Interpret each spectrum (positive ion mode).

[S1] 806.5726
86.0967=22
125.0001=71 <C2H6O4P+>
146.9786=41
184.0307=22
184.0731=999 <C5H15NO4P+>
185.0785=38
745.4944=26
802.5981=25
804.5560=93
806.5703=414 <precursor>
Annotation: C46H81NO8P+; most likely C46H80NO8P as [M+H]+. No structure assigned. Likely class: Glycerophospholipids. RT 11.9 min.

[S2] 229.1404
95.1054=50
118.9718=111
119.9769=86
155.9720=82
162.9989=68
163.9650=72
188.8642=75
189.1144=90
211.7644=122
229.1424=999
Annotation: Unassigned. RT 12.0 min.

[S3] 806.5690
146.9827=121
184.0736=999 <C5H15NO4P+>
621.4877=146
622.4852=38
627.5254=36
745.4700=95
746.4775=39
751.5203=69
804.5502=356
806.5702=371 <precursor>
Annotation: C46H81NO8P+; most likely C46H80NO8P as [M+H]+. No structure assigned. Likely class: Glycerophospholipids. RT 12.0 min.

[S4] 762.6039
125.0007=32
184.0739=999 <C5H15NO4P+>
185.0769=45
385.2791=36
508.2831=25
577.5203=42 <C37H69O4+>
578.5295=49
759.5106=34
760.5849=115
762.5968=278 <precursor>
Annotation: Level 3: PC 34:0 | C42H84NO8P | [M+H]+. RT 11.9 min.

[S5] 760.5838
131.0845=41 <C10H11+>
184.0746=999
185.0763=39
354.2801=44 <C24H36NO+>
367.3251=44
385.2768=42
623.5033=932
624.5042=332
756.9897=78
760.5821=319 <precursor>
Annotation: Fragments are those of a phosphatidylcholine. Mass fits PC 34:1, C42H82NO8P, as [M+H]+. Sum composition; the individual chains are not resolved. RT 11.0 min.

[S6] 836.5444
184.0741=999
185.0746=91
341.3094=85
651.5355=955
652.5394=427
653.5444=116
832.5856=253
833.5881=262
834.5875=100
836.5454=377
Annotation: PS 40:6, C46H78NO10P, [M+H]+; phosphatidylserine by its class-specific fragments. RT 11.7 min.

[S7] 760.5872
124.9983=83
184.0732=999 <C5H15NO4P+>
339.2903=55 <C21H39O3+>
367.3157=47
577.5182=69 <C37H69O4+>
578.5290=48
623.5047=50
625.5198=64
757.0037=122
760.5845=309 <precursor>
Annotation: Fragments are those of a phosphatidylcholine. Mass fits PC 34:1, C42H82NO8P, as [M+H]+. RT 11.5 min.

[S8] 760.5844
184.0729=999 <C5H15NO4P+>
368.3268=35
577.5214=58 <C37H69O4+>
578.5284=36
623.5016=167
624.5073=81
756.9997=66
757.5859=37
758.5392=33
760.5879=288 <precursor>
Annotation: Level 3: PC 34:1 | C42H82NO8P | [M+H]+. RT 11.1 min.

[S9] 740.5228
184.0732=55 <C5H15NO4P+>
239.2381=60 <C16H31O+>
299.0605=76
313.2761=156
314.2779=48
503.1085=44
599.5035=999 <C39H67O4+>
600.5064=430
601.5073=113
740.5234=743 <precursor>
Annotation: Composition C41H75NO8P+; not identified further. Likely class: Glycerophospholipids. RT 11.2 min.

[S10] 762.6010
101.0715=43
124.9999=52 <C2H6O4P+>
184.0735=999 <C5H15NO4P+>
185.0773=98
385.2711=39
386.2729=33
577.5103=48
760.0456=35
760.5870=123
762.5993=342 <precursor>
Annotation: PC 34:0, C42H84NO8P, [M+H]+; phosphatidylcholine by its class-specific fragments. RT 12.0 min.

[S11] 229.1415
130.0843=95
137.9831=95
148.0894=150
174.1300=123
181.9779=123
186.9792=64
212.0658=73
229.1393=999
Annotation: No confident match or formula. RT 11.4 min.

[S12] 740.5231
157.1018=26
299.0626=50
313.2728=181 <C19H37O3+>
314.2745=42
330.2841=34
503.1114=27
599.5024=999 <C39H67O4+>
600.5081=385
737.4842=33
740.5228=770 <precursor>
Annotation: Lipid: PE 36:4 (C41H74NO8P, [M+H]+). RT 11.2 min.

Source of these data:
Source: Mus musculus
Acquired on: Bruker impact HD (Q-TOF)
Preparation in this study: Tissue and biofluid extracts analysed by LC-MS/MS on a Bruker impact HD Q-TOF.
Time: embryonic day 17.5
Data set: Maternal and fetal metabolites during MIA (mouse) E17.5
